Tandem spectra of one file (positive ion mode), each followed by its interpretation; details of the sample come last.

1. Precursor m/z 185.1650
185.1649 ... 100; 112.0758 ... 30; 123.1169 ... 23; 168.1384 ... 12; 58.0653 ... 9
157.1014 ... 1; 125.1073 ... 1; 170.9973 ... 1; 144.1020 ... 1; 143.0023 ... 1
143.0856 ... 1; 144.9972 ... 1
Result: Ion formula C10H21N2O+; adduct and structure open. (p = 1.00). tR 2.4 min.
Peaks:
  m/z 58.0653 C3H8N+
  m/z 112.0758 C6H10NO+ (C4H11N lost)
  m/z 123.1169 C9H15+ (CH6N2O lost)
  m/z 168.1384 C10H18NO+ (NH3 lost)
  m/z 185.1649 C10H21N2O+ precursor

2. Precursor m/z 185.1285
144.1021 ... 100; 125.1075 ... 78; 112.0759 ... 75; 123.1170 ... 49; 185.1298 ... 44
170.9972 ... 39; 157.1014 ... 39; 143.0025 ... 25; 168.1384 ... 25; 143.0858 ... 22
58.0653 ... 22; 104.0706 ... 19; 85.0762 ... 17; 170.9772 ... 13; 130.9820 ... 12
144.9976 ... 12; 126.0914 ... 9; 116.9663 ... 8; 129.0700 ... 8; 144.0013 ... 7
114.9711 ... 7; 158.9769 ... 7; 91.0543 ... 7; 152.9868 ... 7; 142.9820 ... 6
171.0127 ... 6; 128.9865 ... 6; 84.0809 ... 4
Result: Ion formula C9H17N2O2+; adduct and structure open. (p = 0.99). tR 2.4 min.
Peaks:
  m/z 58.0653 C3H8N+
  m/z 84.0809 C5H10N+
  m/z 85.0762 C4H9N2+
  m/z 91.0543 C7H7+ (C2H10N2O2 lost)
  m/z 104.0706 C4H10NO2+ (C5H7N lost)
  m/z 112.0759 C6H10NO+ (C3H7NO lost)
  m/z 125.1075 C7H13N2+ (C2H4O2 lost)
  m/z 126.0914 C7H12NO+ (C2H5NO lost)
  m/z 144.1021 C7H14NO2+ (C2H3N lost)
  m/z 185.1298 C9H17N2O2+ precursor

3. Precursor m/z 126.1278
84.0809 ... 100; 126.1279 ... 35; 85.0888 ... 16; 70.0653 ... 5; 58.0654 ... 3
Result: Ion formula C8H16N+; adduct and structure open. (p = 1.00). tR 2.3 min.
Possible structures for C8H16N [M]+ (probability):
  40% dimethyl-bis(prop-2-enyl)azanium, C=CC[N+](C)(C)CC=C
  60% not listed
Peaks:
  m/z 70.0653 C4H8N+ (C4H8 lost)
  m/z 84.0809 C5H10N+ (C3H6 lost)
  m/z 126.1279 C8H16N+ precursor

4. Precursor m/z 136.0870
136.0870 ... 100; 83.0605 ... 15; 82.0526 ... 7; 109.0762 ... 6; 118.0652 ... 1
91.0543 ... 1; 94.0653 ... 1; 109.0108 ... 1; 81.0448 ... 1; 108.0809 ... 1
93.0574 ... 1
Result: Ion formula C7H10N3+; adduct and structure open. (p = 1.00). tR 2.2 min.
Peaks:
  m/z 81.0448 C4H5N2+ (C3H5N lost)
  m/z 83.0605 C4H7N2+ (C3H3N lost)
  m/z 94.0653 C6H8N+ (CH2N2 lost)
  m/z 109.0762 C6H9N2+ (HCN lost)
  m/z 136.0870 C7H10N3+ precursor

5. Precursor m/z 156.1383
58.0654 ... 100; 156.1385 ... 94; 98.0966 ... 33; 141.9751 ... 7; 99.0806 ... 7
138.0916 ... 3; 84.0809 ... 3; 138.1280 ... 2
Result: Ion formula C9H18NO+; adduct and structure open. Possibly formed in the source. (p = 1.00). tR 2.2 min.
Peaks:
  m/z 58.0654 C3H8N+ (C6H10O lost)
  m/z 98.0966 C6H12N+ (C3H6O lost)
  m/z 99.0806 C6H11O+ (C3H7N lost)
  m/z 156.1385 C9H18NO+ precursor

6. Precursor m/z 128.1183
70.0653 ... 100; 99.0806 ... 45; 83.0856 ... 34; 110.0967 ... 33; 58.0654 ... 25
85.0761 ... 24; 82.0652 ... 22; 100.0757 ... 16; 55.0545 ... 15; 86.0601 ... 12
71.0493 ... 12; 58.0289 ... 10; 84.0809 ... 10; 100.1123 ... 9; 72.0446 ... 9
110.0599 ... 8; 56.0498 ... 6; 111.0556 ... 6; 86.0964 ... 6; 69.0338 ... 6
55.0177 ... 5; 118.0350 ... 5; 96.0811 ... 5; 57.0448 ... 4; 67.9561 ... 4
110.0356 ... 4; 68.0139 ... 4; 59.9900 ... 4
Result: Ion formula C6H14N3+; adduct and structure open. (p = 0.99). tR 2.2 min.
Peaks:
  m/z 55.0545 C4H7+ (C2H7N3 lost)
  m/z 56.0498 C3H6N+ (C3H8N2 lost)
  m/z 57.0448 C2H5N2+ (C4H9N lost)
  m/z 58.0654 C3H8N+ (C3H6N2 lost)
  m/z 70.0653 C4H8N+ (C2H6N2 lost)
  m/z 82.0652 C5H8N+ (CH6N2 lost)
  m/z 84.0809 C5H10N+ (CH4N2 lost)
  m/z 85.0761 C4H9N2+ (C2H5N lost)
  m/z 86.0964 C5H12N+ (CH2N2 lost)

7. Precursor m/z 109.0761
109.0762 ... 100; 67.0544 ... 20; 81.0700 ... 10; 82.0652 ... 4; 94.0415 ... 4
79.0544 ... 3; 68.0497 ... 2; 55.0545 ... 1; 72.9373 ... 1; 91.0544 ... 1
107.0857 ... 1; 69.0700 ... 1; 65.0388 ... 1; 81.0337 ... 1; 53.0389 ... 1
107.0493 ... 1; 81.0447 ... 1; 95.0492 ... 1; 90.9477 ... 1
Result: Ion formula C6H9N2+; adduct and structure open. Likely class: Diazines. (p = 1.00). tR 2.2 min.
Peaks:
  m/z 53.0389 C4H5+ (C2H4N2 lost)
  m/z 55.0545 C4H7+ (C2H2N2 lost)
  m/z 65.0388 C5H5+ (CH4N2 lost)
  m/z 67.0544 C5H7+ (CH2N2 lost)
  m/z 68.0497 C4H6N+ (C2H3N lost)
  m/z 69.0700 C5H9+ (CN2 lost)
  m/z 82.0652 C5H8N+ (HCN lost)
  m/z 109.0762 C6H9N2+ precursor

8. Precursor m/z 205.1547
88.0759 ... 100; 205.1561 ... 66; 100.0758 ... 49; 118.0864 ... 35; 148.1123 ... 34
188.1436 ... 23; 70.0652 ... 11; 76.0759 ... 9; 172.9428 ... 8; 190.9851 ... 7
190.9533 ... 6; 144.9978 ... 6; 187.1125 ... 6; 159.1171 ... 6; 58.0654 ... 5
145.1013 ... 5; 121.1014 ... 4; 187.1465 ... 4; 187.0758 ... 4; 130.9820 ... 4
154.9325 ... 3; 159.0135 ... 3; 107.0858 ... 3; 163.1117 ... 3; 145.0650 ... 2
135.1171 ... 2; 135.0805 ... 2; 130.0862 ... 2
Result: Ion C9H21N2O3+, likely [M+H]+ of C9H20N2O3; structure open. (p = 0.97). tR 2.2 min.
Peaks:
  m/z 58.0654 C3H8N+
  m/z 70.0652 C4H8N+
  m/z 76.0759 C3H10NO+
  m/z 88.0759 C4H10NO+
  m/z 100.0758 C5H10NO+
  m/z 118.0864 C5H12NO2+ (C4H9NO lost)
  m/z 205.1561 C9H21N2O3+ precursor

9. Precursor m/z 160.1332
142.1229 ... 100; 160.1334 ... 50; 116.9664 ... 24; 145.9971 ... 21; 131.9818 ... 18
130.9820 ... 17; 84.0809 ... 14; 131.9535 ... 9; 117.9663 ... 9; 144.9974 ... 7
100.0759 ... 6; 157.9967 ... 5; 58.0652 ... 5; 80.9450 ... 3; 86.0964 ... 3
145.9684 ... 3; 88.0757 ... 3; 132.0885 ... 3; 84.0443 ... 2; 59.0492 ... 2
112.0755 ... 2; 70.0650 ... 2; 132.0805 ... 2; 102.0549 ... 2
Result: Ion formula C8H18NO2+; adduct and structure open. (p = 1.00). tR 2.2 min.
Peaks:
  m/z 58.0652 C3H8N+
  m/z 84.0809 C5H10N+ (C3H8O2 lost)
  m/z 100.0759 C5H10NO+ (C3H8O lost)
  m/z 142.1229 C8H16NO+ (H2O lost)
  m/z 160.1334 C8H18NO2+ precursor

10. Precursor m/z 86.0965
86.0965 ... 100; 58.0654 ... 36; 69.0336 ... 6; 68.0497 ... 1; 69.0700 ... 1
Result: Ion C5H12N+, likely [M+H]+ of C5H11N; structure open. Likely class: Organonitrogen compounds. (p = 0.92). tR 2.1 min.
Possible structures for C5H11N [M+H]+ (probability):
  15% 2-ethyl-3-methylaziridine, CCC1NC1C
  4% N-ethylcyclopropanamine, CCNC1CC1
  4% 1-propan-2-ylaziridine, CC(C)N1CC1
  77% not listed
Peaks:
  m/z 58.0654 C3H8N+ (C2H4 lost)
  m/z 86.0965 C5H12N+ precursor

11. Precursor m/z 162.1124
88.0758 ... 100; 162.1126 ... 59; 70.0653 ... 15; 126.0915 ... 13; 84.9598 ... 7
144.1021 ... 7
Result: Ion formula C7H16NO3+; adduct and structure open. Likely class: Carboxylic acids and derivatives. (p = 1.00). tR 2.2 min.
Peaks:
  m/z 70.0653 C4H8N+ (C3H8O3 lost)
  m/z 88.0758 C4H10NO+ (C3H6O2 lost)
  m/z 126.0915 C7H12NO+ (2 H2O lost)
  m/z 144.1021 C7H14NO2+ (H2O lost)
  m/z 162.1126 C7H16NO3+ precursor

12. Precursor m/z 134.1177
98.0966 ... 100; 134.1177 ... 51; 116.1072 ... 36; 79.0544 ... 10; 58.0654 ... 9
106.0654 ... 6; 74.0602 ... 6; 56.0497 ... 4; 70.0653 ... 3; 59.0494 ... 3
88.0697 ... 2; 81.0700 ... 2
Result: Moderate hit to Diisopropanolamine, CC(O)CNCC(C)O; C6H15NO2 as [M+H]+. The formula is firmer than the structure. tR 2.1 min.
Peaks:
  m/z 56.0497 C3H6N+ (C3H10O2 lost)
  m/z 58.0654 C3H8N+ (C3H8O2 lost)
  m/z 59.0494 C3H7O+ (C3H9NO lost)
  m/z 70.0653 C4H8N+ (C2H8O2 lost)
  m/z 81.0700 C6H9+ (2 H2O + NH3 lost)
  m/z 98.0966 C6H12N+ (2 H2O lost)
  m/z 116.1072 C6H14NO+ (H2O lost)
  m/z 134.1177 C6H16NO2+ precursor

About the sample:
Acquired on: Q Exactive HF
This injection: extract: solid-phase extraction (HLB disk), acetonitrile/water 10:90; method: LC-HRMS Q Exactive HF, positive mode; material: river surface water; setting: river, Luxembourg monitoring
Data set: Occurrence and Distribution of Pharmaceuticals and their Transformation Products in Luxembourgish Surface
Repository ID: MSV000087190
